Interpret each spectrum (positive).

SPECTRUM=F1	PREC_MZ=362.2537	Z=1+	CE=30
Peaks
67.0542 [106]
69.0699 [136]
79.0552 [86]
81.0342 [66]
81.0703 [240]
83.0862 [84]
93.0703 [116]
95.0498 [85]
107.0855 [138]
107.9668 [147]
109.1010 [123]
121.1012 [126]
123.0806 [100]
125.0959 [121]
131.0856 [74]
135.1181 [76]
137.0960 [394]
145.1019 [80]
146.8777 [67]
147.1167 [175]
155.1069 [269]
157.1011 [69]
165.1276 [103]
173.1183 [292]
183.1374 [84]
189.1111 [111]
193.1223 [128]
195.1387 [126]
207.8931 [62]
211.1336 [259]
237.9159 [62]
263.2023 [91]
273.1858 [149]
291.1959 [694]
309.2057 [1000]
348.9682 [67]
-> Likely formula C18H32O6 ([M+NH4]+, ion C18H36NO6+). RT 10.8 min.

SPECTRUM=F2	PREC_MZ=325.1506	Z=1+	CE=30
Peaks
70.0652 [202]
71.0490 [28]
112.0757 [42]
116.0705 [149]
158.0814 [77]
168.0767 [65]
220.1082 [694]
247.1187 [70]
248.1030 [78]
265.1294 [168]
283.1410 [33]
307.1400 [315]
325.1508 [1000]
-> Likely formula C14H20N4O5 ([M+H]+, ion C14H21N4O5+). RT 10.8 min.

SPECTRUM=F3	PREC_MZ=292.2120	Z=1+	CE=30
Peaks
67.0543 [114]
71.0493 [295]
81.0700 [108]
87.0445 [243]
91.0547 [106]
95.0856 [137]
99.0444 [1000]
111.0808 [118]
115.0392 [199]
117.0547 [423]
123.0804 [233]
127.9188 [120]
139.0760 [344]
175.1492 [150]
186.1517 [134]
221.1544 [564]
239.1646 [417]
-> The ion is C14H30NO5+. RT 10.8 min.

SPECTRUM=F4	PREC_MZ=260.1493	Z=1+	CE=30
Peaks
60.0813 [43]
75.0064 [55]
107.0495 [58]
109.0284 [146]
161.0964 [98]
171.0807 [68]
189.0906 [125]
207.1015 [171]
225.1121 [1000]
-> The ion is C12H22NO5+. RT 10.8 min.

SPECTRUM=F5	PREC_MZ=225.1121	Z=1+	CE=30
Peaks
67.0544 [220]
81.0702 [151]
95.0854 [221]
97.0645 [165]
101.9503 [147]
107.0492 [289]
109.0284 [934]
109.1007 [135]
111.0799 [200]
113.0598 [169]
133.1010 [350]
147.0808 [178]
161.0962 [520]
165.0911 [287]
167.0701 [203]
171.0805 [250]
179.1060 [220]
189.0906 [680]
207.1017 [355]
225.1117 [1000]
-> The ion is C12H17O4+. RT 10.8 min.

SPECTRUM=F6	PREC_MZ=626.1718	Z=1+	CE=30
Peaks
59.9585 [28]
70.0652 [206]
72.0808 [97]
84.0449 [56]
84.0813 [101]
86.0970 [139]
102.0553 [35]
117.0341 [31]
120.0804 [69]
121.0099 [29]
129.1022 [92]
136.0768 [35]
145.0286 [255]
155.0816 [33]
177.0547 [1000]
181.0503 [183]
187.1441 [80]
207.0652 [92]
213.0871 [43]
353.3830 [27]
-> The ion is C27H32NO16+. RT 10.8 min.

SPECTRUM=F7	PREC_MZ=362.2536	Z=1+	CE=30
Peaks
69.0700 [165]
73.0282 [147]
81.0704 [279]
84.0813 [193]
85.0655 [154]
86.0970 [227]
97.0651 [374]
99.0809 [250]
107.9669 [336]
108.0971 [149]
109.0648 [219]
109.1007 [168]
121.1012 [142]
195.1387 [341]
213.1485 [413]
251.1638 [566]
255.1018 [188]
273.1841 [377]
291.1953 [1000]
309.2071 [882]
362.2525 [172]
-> The ion is C18H36NO6+. RT 10.9 min.

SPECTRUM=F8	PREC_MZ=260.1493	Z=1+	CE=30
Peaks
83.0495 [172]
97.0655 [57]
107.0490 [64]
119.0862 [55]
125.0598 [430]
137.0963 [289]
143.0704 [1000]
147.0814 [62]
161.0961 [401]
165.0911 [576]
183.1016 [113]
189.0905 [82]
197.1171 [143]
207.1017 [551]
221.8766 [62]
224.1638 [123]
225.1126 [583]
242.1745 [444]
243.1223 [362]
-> The ion is C12H22NO5+. RT 10.9 min.

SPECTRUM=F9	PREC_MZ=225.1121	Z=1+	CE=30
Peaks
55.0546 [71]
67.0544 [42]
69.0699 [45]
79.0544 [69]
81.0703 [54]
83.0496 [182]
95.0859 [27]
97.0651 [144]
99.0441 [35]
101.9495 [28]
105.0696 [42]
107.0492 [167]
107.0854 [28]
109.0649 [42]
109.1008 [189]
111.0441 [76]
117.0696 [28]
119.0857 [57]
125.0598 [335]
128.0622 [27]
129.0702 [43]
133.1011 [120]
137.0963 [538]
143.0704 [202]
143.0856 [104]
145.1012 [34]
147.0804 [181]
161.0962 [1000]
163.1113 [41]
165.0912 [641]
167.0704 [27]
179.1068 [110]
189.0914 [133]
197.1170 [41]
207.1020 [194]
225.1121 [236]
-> The ion is C12H17O4+. RT 10.9 min.

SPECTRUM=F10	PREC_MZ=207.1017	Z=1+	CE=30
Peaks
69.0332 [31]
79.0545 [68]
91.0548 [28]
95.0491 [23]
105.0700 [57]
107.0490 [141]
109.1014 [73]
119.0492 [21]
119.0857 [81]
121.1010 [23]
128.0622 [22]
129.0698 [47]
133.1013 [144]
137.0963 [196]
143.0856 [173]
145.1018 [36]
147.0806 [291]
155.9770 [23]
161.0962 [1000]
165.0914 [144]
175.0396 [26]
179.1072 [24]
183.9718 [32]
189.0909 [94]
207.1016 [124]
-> The ion is C12H15O3+. Possibly an in-source product of F8. RT 10.9 min.

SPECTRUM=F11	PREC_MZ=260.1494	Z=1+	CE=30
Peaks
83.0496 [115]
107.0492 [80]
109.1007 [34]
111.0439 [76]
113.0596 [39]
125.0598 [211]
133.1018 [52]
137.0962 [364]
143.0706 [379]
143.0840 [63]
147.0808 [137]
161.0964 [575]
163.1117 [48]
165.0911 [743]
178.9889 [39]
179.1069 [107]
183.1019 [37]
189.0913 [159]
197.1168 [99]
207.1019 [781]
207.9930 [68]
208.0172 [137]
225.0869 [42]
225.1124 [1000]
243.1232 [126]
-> The ion is C12H22NO5+. RT 11.0 min.

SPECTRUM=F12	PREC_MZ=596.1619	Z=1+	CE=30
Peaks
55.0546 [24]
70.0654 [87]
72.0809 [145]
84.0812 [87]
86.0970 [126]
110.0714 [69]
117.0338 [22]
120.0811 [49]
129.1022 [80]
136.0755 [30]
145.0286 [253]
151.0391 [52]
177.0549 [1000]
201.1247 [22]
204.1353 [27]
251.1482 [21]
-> The ion is C26H30NO15+. RT 11.0 min.

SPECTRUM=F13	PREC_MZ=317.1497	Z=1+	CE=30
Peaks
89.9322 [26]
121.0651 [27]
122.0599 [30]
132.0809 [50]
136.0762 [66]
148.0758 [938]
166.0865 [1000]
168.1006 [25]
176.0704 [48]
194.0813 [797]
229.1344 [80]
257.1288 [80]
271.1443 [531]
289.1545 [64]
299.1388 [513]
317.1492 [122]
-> The ion is C17H21N2O4+. RT 11.0 min.

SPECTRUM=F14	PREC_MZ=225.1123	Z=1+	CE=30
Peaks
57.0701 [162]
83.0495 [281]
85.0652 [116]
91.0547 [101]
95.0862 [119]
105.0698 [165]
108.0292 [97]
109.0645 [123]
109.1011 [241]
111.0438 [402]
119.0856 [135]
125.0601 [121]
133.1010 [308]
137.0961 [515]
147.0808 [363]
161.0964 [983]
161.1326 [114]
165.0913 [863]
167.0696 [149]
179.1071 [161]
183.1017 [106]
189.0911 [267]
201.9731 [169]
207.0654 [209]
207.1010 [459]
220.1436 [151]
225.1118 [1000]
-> The ion is C12H17O4+. May be an in-source fragment of F11. RT 11.0 min.

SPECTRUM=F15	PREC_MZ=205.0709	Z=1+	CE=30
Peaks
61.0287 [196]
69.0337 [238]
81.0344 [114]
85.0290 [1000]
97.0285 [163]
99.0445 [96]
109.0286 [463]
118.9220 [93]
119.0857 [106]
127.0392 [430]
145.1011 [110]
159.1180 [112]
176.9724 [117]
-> The ion is C8H13O6+. RT 11.0 min.

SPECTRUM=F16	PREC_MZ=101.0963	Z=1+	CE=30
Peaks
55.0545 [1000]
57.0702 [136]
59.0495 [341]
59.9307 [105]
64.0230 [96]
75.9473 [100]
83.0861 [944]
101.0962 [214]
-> Likely formula C6H12O ([M+H]+, ion C6H13O+). RT 11.0 min.

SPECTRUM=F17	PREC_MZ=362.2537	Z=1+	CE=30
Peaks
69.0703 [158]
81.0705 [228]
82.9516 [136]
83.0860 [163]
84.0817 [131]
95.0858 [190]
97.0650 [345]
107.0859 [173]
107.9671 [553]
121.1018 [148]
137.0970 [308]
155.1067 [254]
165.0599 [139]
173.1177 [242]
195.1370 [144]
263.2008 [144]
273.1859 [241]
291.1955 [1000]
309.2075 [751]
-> Likely formula C18H32O6 ([M+NH4]+, ion C18H36NO6+). RT 11.0 min.
Ranked candidates for C18H32O6 [M+NH4]+: FA 18:2+4O, CCC(O)C1CC(O)C(C=CC(O)CCCCCCCC(=O)O)O1: 19%; delta14-10-PhytoF, CCC(O)C=CC1OC(C(O)CCCCCCCC(=O)O)CC1O: 15%; delta10-13-PhytoF, CCC1OC(C(O)C=CC(O)CCCCCCCC(=O)O)CC1O: 11%; delta14-9-PhytoF, CCC(O)C=CC(O)C1CC(O)C(CCCCCCCC(=O)O)O1: 7%; not listed: 48%

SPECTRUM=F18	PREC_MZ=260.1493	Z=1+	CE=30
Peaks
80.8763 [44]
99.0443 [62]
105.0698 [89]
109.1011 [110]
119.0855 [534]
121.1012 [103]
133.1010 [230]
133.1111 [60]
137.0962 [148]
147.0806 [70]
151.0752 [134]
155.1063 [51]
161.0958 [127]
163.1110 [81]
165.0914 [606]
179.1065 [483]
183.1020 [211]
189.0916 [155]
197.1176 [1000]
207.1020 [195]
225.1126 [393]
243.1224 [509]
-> The ion is C12H22NO5+. RT 11.1 min.

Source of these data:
Instrument: Thermo Q Exactive Orbitrap
Study design: Mouse intestinal contents were profiled by untargeted metabolomics to see how enterotoxigenic Bacteroides fragilis and its toxin BFT change the gut metabolome.
Run type: pooled QC
This injection: material: Feces; chromatography: Reversed phase; Thermo Hypersil GOLD aQ (100 x 2.1mm,1.9um)
Data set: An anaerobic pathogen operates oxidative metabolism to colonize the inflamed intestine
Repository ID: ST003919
